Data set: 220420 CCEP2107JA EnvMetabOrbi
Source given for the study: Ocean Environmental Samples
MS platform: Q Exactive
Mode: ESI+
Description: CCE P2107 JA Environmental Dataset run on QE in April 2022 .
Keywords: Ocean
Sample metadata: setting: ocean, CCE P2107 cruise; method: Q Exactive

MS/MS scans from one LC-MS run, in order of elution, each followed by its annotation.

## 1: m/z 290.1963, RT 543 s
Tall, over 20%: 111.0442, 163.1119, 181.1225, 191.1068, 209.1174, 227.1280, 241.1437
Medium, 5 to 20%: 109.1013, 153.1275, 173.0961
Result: Level 3: related to the [M+NH4]+ ion of 4-Oxododecanedioic acid, O=C(O)CCCCCCCC(=O)CCC(=O)O, with +C2H4 (+28.0313 Da). Likely C14H24O5, observed as [M+NH4]+. Treat the relationship as a lead only.
Fragment ions: 227.1280: C12H19O4+ loss of C2H9NO | 209.1174: C12H17O3+ loss of C2H11NO2 | 191.1068: C12H15O2+ loss of C2H13NO3 | 181.1225: C11H17O2+ | 173.0961: C12H13O+ | 163.1119: C11H15O+ | 153.1275: C10H17O+ | 111.0442: C6H7O2+ | 109.1013: C8H13+

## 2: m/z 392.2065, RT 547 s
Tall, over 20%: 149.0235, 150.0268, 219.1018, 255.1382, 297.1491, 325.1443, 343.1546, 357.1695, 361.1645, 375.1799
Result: Likely formula C21H26O6 ([M+NH4]+, ion C21H30NO6+).
Fragment ions: 375.1799: C21H27O6+ loss of NH3 | 361.1645: C20H25O6+ loss of CH5N | 357.1695: C21H25O5+ loss of H2O + NH3 | 343.1546: C20H23O5+ loss of CH7NO | 325.1443: C20H21O4+ loss of CH9NO2 | 297.1491: C19H21O3+ loss of C2H9NO3 | 255.1382: C17H19O2+ | 219.1018: C13H15O3+ | 149.0235: C8H5O3+

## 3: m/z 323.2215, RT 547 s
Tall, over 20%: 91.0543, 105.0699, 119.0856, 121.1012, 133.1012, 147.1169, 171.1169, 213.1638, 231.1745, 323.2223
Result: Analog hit: Dehydroepiandrosterone | CC12CCC3C(CC=C4CC(O)CCC43C)C1CCC2=O | [M+H]+ | delta +34.0055 | +H2O2. Formula C19H30O4, [M+H]+. The link is tentative.
Fragment ions: 323.2223: C19H31O4+ (precursor) | 231.1745: C16H23O+ loss of C3H8O3 | 213.1638: C16H21+ | 171.1169: C13H15+ | 147.1169: C11H15+ | 133.1012: C10H13+ | 121.1012: C9H13+ | 119.0856: C9H11+ | 105.0699: C8H9+ | 91.0543: C7H7+

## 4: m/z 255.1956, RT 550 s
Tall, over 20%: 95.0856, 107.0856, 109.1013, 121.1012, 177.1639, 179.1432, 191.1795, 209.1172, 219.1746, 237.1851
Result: Ion formula C15H27O3+; adduct and structure open.
Fragment ions: 237.1851: C15H25O2+ loss of H2O | 219.1746: C15H23O+ loss of 2 H2O | 191.1795: C14H23+ loss of CH2O2 + H2O | 179.1432: C12H19O+ loss of C3H8O2 | 177.1639: C13H21+ loss of C2H6O3 | 121.1012: C9H13+ | 109.1013: C8H13+ | 107.0856: C8H11+ | 95.0856: C7H11+

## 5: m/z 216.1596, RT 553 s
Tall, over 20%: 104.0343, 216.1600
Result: Tentative composition C11H22NO3+.
Fragment ions: 216.1600: C11H22NO3+ (precursor) | 104.0343: C3H6NO3+
Ranked candidates for C11H21NO3 [M+H]+: 0.19 3-oxo-3-(2,4,4-trimethylpentan-2-ylamino)propanoic acid, CC(C)(C)CC(C)(C)NC(=O)CC(=O)O | 0.04 methyl 2-oxo-2-(2,4,4-trimethylpentan-2-ylamino)acetate, COC(=O)C(=O)NC(C)(C)CC(C)(C)C | 0.77 other

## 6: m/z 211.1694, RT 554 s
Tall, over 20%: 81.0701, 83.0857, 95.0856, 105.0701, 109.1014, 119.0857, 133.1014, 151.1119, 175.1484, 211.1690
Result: Likely formula C13H22O2 ([M+H]+, ion C13H23O2+).
Fragment ions: 211.1690: C13H23O2+ (precursor) | 175.1484: C13H19+ loss of 2 H2O | 151.1119: C10H15O+ loss of C3H8O | 133.1014: C10H13+ loss of C3H10O2 | 109.1014: C8H13+ | 105.0701: C8H9+ | 95.0856: C7H11+ | 83.0857: C6H11+ | 81.0701: C6H9+

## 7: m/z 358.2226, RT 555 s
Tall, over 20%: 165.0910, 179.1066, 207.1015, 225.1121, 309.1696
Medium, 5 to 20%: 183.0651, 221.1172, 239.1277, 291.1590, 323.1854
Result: Likely formula C18H28O6 ([M+NH4]+, ion C18H32NO6+).
Fragment ions: 323.1854: C18H27O5+ loss of H2O + NH3 | 309.1696: C17H25O5+ loss of CH7NO | 291.1590: C17H23O4+ loss of CH9NO2 | 239.1277: C13H19O4+ | 225.1121: C12H17O4+ | 183.0651: C9H11O4+ | 179.1066: C11H15O2+ | 165.0910: C10H13O2+

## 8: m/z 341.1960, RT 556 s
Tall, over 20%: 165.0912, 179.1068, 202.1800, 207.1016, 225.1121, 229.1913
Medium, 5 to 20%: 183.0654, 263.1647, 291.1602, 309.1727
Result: Likely formula C18H28O6 ([M+H]+, ion C18H29O6+).
Fragment ions: 291.1602: C17H23O4+ loss of CH6O2 | 263.1647: C16H23O3+ loss of C2H6O3 | 225.1121: C12H17O4+ | 207.1016: C12H15O3+ | 183.0654: C9H11O4+ | 179.1068: C11H15O2+ | 165.0912: C10H13O2+

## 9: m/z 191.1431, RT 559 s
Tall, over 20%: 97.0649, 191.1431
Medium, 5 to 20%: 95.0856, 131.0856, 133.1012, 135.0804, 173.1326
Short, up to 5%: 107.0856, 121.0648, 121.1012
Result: Ion formula C13H19O+; adduct and structure open.
Fragment ions: 191.1431: C13H19O+ (precursor) | 173.1326: C13H17+ loss of H2O | 135.0804: C9H11O+ loss of C4H8 | 133.1012: C10H13+ loss of C3H6O | 131.0856: C10H11+ loss of C3H8O | 121.1012: C9H13+ loss of C4H6O | 121.0648: C8H9O+ loss of C5H10 | 107.0856: C8H11+ loss of C5H8O | 97.0649: C6H9O+ loss of C7H10 | 95.0856: C7H11+ loss of C6H8O

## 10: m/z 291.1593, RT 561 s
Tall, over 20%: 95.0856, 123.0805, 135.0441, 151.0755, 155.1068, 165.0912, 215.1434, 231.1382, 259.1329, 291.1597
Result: Ion formula C17H23O4+; adduct and structure open.
Fragment ions: 291.1597: C17H23O4+ (precursor) | 259.1329: C16H19O3+ loss of CH4O | 231.1382: C15H19O2+ loss of C2H4O2 | 215.1434: C15H19O+ loss of C2H4O3 | 165.0912: C10H13O2+ | 155.1068: C9H15O2+ | 151.0755: C9H11O2+ | 135.0441: C8H7O2+ | 123.0805: C8H11O+ | 95.0856: C7H11+

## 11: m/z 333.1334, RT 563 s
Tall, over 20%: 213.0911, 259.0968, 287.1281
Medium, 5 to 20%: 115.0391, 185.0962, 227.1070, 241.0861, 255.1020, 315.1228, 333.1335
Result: Likely formula C18H20O6 ([M+H]+, ion C18H21O6+).
Fragment ions: 333.1335: C18H21O6+ (precursor) | 315.1228: C18H19O5+ loss of H2O | 287.1281: C17H19O4+ loss of CH2O2 | 259.0968: C15H15O4+ loss of C3H6O2 | 255.1020: C16H15O3+ loss of C2H6O3 | 241.0861: C15H13O3+ loss of C3H8O3 | 227.1070: C15H15O2+ | 213.0911: C14H13O2+ | 185.0962: C13H13O+ | 115.0391: C5H7O3+

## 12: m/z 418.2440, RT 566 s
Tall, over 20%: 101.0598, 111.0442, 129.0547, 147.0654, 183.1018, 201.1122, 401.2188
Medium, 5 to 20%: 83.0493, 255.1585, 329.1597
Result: Ion formula C20H36NO8+; adduct and structure open.
Fragment ions: 329.1597: C16H25O7+ loss of C4H11NO | 255.1585: C14H23O4+ | 201.1122: C10H17O4+ | 183.1018: C10H15O3+ | 147.0654: C6H11O4+ | 129.0547: C6H9O3+ | 111.0442: C6H7O2+ | 101.0598: C5H9O2+ | 83.0493: C5H7O+

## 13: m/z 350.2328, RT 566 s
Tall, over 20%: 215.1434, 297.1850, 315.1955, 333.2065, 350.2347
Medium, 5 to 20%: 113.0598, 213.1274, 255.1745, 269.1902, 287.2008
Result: Likely formula C20H28O4 ([M+NH4]+, ion C20H32NO4+).
Fragment ions: 350.2347: C20H32NO4+ (precursor) | 333.2065: C20H29O4+ loss of NH3 | 315.1955: C20H27O3+ loss of H2O + NH3 | 297.1850: C20H25O2+ loss of 2 H2O + NH3 | 287.2008: C19H27O2+ loss of CH5NO2 | 269.1902: C19H25O+ loss of CH7NO3 | 255.1745: C18H23O+ loss of C2H9NO3 | 215.1434: C15H19O+ | 113.0598: C6H9O2+

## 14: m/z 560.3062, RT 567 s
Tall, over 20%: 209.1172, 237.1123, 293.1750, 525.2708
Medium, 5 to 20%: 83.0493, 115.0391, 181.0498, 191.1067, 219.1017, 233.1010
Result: Likely formula C27H42O11 ([M+NH4]+, ion C27H46NO11+).
Fragment ions: 525.2708: C27H41O10+ loss of H2O + NH3 | 293.1750: C17H25O4+ | 237.1123: C13H17O4+ | 219.1017: C13H15O3+ | 209.1172: C12H17O3+ | 191.1067: C12H15O2+ | 181.0498: C9H9O4+ | 115.0391: C5H7O3+ | 83.0493: C5H7O+

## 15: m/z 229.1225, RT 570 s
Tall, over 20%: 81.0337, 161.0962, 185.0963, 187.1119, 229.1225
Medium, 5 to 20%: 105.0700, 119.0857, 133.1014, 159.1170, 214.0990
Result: Ion formula C15H17O2+; adduct and structure open. May be an in-source fragment.
Fragment ions: 229.1225: C15H17O2+ (precursor) | 214.0990: C14H14O2+• | 187.1119: C13H15O+ loss of C2H2O | 185.0963: C13H13O+ loss of C2H4O | 161.0962: C11H13O+ loss of C4H4O | 159.1170: C12H15+ loss of C3H2O2 | 133.1014: C10H13+ loss of C5H4O2 | 119.0857: C9H11+ | 105.0700: C8H9+ | 81.0337: C5H5O+

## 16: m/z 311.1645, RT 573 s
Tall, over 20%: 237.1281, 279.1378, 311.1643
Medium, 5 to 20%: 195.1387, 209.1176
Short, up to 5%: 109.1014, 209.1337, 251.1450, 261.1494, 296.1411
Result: Ion formula C20H23O3+; adduct and structure open.
Fragment ions: 311.1643: C20H23O3+ (precursor) | 279.1378: C19H19O2+ loss of CH4O | 237.1281: C17H17O+ loss of C3H6O2 | 209.1176: C12H17O3+ | 195.1387: C12H19O2+

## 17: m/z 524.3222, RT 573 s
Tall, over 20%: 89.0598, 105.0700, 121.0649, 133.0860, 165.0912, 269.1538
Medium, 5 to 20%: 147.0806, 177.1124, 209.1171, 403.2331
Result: Tentative composition C28H46NO8+.
Fragment ions: 403.2331: C20H35O8+ | 269.1538: C18H21O2+ | 209.1171: C12H17O3+ | 165.0912: C10H13O2+ | 147.0806: C10H11O+ | 121.0649: C8H9O+ | 105.0700: C8H9+

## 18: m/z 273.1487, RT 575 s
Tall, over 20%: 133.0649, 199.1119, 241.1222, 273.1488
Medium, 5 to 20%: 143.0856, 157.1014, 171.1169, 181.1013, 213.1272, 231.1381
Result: Ion formula C17H21O3+; adduct and structure open.
Fragment ions: 273.1488: C17H21O3+ (precursor) | 241.1222: C16H17O2+ loss of CH4O | 231.1381: C15H19O2+ loss of C2H2O | 213.1272: C15H17O+ loss of C2H4O2 | 199.1119: C14H15O+ loss of C3H6O2 | 181.1013: C14H13+ loss of C3H8O3 | 171.1169: C13H15+ | 157.1014: C12H13+ | 143.0856: C11H11+ | 133.0649: C9H9O+

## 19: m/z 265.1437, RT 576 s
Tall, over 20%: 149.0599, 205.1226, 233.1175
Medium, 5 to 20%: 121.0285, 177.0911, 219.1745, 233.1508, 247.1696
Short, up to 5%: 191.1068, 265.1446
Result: Likely formula C15H20O4 ([M+H]+, ion C15H21O4+).
Fragment ions: 265.1446: C15H21O4+ (precursor) | 233.1175: C14H17O3+ loss of CH4O | 205.1226: C13H17O2+ loss of C2H4O2 | 191.1068: C12H15O2+ loss of C3H6O2 | 177.0911: C11H13O2+ loss of C4H8O2 | 149.0599: C9H9O2+ | 121.0285: C7H5O2+
Ranked candidates for C15H20O4 [M+H]+: 0.44 methyl 6-(4-ethoxyphenyl)-6-oxohexanoate, CCOc1ccc(C(=O)CCCCC(=O)OC)cc1 | 0.56 other

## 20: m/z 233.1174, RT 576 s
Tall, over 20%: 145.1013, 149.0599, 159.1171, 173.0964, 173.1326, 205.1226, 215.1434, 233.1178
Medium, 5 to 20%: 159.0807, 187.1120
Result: Ion formula C14H17O3+; adduct and structure open. Possibly an in-source product of 19.
Fragment ions: 233.1178: C14H17O3+ (precursor) | 205.1226: C13H17O2+ loss of CO | 187.1120: C13H15O+ loss of CH2O2 | 173.0964: C12H13O+ loss of C2H4O2 | 159.1171: C12H15+ loss of C2H2O3 | 159.0807: C11H11O+ loss of C3H6O2 | 149.0599: C9H9O2+ loss of C5H8O | 145.1013: C11H13+ loss of C3H4O3

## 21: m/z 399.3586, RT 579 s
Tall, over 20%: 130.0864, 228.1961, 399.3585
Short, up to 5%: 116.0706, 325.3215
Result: Likely formula C23H46N2O3 ([M+H]+, ion C23H47N2O3+).
Fragment ions: 399.3585: C23H47N2O3+ (precursor) | 228.1961: C13H26NO2+ | 130.0864: C6H12NO2+ | 116.0706: C5H10NO2+

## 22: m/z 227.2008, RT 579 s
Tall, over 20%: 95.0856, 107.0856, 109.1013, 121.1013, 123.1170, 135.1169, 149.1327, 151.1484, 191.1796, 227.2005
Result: Likely formula C14H26O2 ([M+H]+, ion C14H27O2+).
Fragment ions: 227.2005: C14H27O2+ (precursor) | 191.1796: C14H23+ loss of 2 H2O | 151.1484: C11H19+ loss of C3H8O2 | 149.1327: C11H17+ loss of C3H10O2 | 123.1170: C9H15+ | 121.1013: C9H13+ | 109.1013: C8H13+ | 107.0856: C8H11+ | 95.0856: C7H11+

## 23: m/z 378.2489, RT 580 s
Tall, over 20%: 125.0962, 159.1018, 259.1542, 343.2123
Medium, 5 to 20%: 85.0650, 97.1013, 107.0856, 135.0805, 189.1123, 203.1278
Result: Likely formula C18H32O7 ([M+NH4]+, ion C18H36NO7+).
Fragment ions: 343.2123: C18H31O6+ loss of H2O + NH3 | 259.1542: C13H23O5+ | 203.1278: C10H19O4+ | 189.1123: C9H17O4+ | 159.1018: C8H15O3+ | 135.0805: C9H11O+ | 125.0962: C8H13O+ | 107.0856: C8H11+ | 97.1013: C7H13+ | 85.0650: C5H9O+

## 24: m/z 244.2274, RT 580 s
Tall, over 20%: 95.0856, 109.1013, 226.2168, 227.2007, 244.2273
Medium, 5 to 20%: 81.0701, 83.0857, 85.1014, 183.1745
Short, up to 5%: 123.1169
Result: Ion formula C14H30NO2+; adduct and structure open. Class: Organonitrogen compounds.
Fragment ions: 244.2273: C14H30NO2+ (precursor) | 227.2007: C14H27O2+ loss of NH3 | 226.2168: C14H28NO+ loss of H2O | 183.1745: C12H23O+ loss of C2H7NO | 123.1169: C9H15+ | 109.1013: C8H13+ | 95.0856: C7H11+ | 85.1014: C6H13+ | 83.0857: C6H11+ | 81.0701: C6H9+

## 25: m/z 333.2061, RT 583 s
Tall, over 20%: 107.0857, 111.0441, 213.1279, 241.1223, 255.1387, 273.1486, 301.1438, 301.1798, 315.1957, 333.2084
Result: No annotation.

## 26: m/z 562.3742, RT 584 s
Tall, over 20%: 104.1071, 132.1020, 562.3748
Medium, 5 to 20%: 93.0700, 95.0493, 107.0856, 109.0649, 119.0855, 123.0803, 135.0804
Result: Ion formula C32H52NO7+; adduct and structure open.
Fragment ions: 562.3748: C32H52NO7+ (precursor) | 135.0804: C9H11O+ | 132.1020: C6H14NO2+ | 123.0803: C8H11O+ | 119.0855: C9H11+ | 109.0649: C7H9O+ | 107.0856: C8H11+ | 104.1071: C5H14NO+ | 95.0493: C6H7O+ | 93.0700: C7H9+

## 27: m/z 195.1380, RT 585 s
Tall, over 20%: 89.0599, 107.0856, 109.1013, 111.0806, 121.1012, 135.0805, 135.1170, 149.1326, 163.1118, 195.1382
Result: Ion formula C12H19O2+; adduct and structure open.
Fragment ions: 195.1382: C12H19O2+ (precursor) | 163.1118: C11H15O+ loss of CH4O | 149.1326: C11H17+ loss of CH2O2 | 135.1170: C10H15+ loss of C2H4O2 | 135.0805: C9H11O+ loss of C3H8O | 121.1012: C9H13+ loss of C3H6O2 | 111.0806: C7H11O+ loss of C5H8O | 109.1013: C8H13+ loss of C4H6O2 | 107.0856: C8H11+ loss of C4H8O2

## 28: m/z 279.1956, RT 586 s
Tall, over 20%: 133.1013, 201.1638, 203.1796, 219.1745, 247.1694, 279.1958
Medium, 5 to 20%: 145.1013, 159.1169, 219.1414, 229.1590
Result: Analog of Methyl jasmonate (CCC=CCC1C(=O)CCC1CC(=O)OC); mass difference +54.0470, +C4H6. Formula C17H26O3, [M+H]+. The link is tentative.
Fragment ions: 279.1958: C17H27O3+ (precursor) | 247.1694: C16H23O2+ loss of CH4O | 229.1590: C16H21O+ loss of CH6O2 | 219.1745: C15H23O+ loss of C2H4O2 | 203.1796: C15H23+ loss of C2H4O3 | 201.1638: C15H21+ loss of C2H6O3 | 159.1169: C12H15+ | 145.1013: C11H13+ | 133.1013: C10H13+

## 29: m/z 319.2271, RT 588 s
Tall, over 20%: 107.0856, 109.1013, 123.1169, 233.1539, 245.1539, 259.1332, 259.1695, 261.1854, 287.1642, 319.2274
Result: Ion formula C20H31O3+; adduct and structure open.
Fragment ions: 319.2274: C20H31O3+ (precursor) | 261.1854: C17H25O2+ loss of C3H6O | 259.1695: C17H23O2+ loss of C3H8O | 245.1539: C16H21O2+ loss of C4H10O | 233.1539: C15H21O2+ loss of C5H10O | 123.1169: C9H15+ | 109.1013: C8H13+ | 107.0856: C8H11+

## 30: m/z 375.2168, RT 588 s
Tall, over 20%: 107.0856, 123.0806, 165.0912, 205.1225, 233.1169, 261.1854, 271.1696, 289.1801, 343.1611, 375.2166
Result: Ion formula C22H31O5+; adduct and structure open.
Fragment ions: 375.2166: C22H31O5+ (precursor) | 289.1801: C18H25O3+ loss of C4H6O2 | 271.1696: C18H23O2+ | 261.1854: C17H25O2+ | 233.1169: C14H17O3+ | 205.1225: C13H17O2+ | 165.0912: C10H13O2+ | 123.0806: C8H11O+ | 107.0856: C8H11+
Ranked candidates: 0.06 COC1=CC(C)C2CC3OC(O)CC4C(C)C5OCOC5C(C2(C)C1=O)C34C as [M+H-H2O]+ | 0.06 COC1=CC(C)C2CC3OC(=O)CC4C(C)=C(OC)CC(C2(C)C1=O)C34C as [M+H]+ | 0.04 CCC1C(C)(c2oc(OC)c(C)c(=O)c2C)C2C3(C)C=C(C)C(OO3)C12C as [M+H]+ | 0.84 other

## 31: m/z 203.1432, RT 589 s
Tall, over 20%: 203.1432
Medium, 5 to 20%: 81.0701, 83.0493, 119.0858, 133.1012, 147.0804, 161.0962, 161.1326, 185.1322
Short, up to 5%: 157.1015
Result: Ion formula C14H19O+; adduct and structure open.
Fragment ions: 203.1432: C14H19O+ (precursor) | 185.1322: C14H17+ loss of H2O | 161.1326: C12H17+ loss of C2H2O | 161.0962: C11H13O+ loss of C3H6 | 157.1015: C12H13+ loss of C2H6O | 147.0804: C10H11O+ loss of C4H8 | 133.1012: C10H13+ loss of C4H6O | 119.0858: C9H11+ loss of C5H8O | 83.0493: C5H7O+ | 81.0701: C6H9+

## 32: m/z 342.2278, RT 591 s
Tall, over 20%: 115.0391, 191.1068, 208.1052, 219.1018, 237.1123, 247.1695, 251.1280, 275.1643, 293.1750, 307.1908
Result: Likely formula C18H28O5 ([M+NH4]+, ion C18H32NO5+).
Fragment ions: 307.1908: C18H27O4+ loss of H2O + NH3 | 293.1750: C17H25O4+ loss of CH7NO | 275.1643: C17H23O3+ loss of CH9NO2 | 247.1695: C16H23O2+ loss of C2H9NO3 | 115.0391: C5H7O3+

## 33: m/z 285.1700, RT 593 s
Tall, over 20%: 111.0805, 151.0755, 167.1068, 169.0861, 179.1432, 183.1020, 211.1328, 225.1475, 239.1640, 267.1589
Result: Likely formula C15H24O5 ([M+H]+, ion C15H25O5+).
Fragment ions: 267.1589: C15H23O4+ loss of H2O | 239.1640: C14H23O3+ loss of CH2O2 | 211.1328: C12H19O3+ loss of C3H6O2 | 183.1020: C10H15O3+ | 179.1432: C12H19O+ | 169.0861: C9H13O3+ | 167.1068: C10H15O2+ | 151.0755: C9H11O2+ | 111.0805: C7H11O+

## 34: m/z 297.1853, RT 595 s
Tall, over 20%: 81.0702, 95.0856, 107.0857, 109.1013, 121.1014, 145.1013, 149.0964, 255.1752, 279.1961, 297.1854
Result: Ion formula C20H25O2+; adduct and structure open.
Fragment ions: 297.1854: C20H25O2+ (precursor) | 255.1752: C18H23O+ loss of C2H2O | 149.0964: C10H13O+ | 145.1013: C11H13+ | 121.1014: C9H13+ | 109.1013: C8H13+ | 107.0857: C8H11+ | 95.0856: C7H11+ | 81.0702: C6H9+

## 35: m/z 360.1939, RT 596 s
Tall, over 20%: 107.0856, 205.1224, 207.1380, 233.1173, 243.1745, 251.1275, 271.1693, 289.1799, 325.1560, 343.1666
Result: Ion formula C18H31ClNO4+; adduct and structure open.
Fragment ions: 343.1666: C18H28ClO4+ loss of NH3 | 325.1560: C18H26ClO3+ loss of H2O + NH3 | 243.1745: C17H23O+ | 207.1380: C13H19O2+ | 107.0856: C8H11+

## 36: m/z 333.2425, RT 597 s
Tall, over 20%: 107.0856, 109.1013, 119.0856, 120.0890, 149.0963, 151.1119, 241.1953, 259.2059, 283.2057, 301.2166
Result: Ion formula C21H33O3+; adduct and structure open.
Fragment ions: 301.2166: C20H29O2+ loss of CH4O | 283.2057: C20H27O+ loss of CH6O2 | 259.2059: C18H27O+ loss of C3H6O2 | 241.1953: C18H25+ loss of C3H8O3 | 151.1119: C10H15O+ | 149.0963: C10H13O+ | 119.0856: C9H11+ | 109.1013: C8H13+ | 107.0856: C8H11+

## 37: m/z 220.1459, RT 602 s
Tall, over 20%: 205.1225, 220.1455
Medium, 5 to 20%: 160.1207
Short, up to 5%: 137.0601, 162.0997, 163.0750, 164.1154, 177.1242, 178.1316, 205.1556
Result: No confident match or formula.

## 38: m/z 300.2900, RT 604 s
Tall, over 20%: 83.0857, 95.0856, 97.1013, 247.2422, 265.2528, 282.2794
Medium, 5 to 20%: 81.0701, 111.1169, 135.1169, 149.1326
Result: Ion formula C18H38NO2+; adduct and structure open.
Fragment ions: 282.2794: C18H36NO+ loss of H2O | 265.2528: C18H33O+ loss of H2O + NH3 | 247.2422: C18H31+ loss of 2 H2O + NH3 | 149.1326: C11H17+ | 135.1169: C10H15+ | 111.1169: C8H15+ | 97.1013: C7H13+ | 95.0856: C7H11+ | 83.0857: C6H11+ | 81.0701: C6H9+
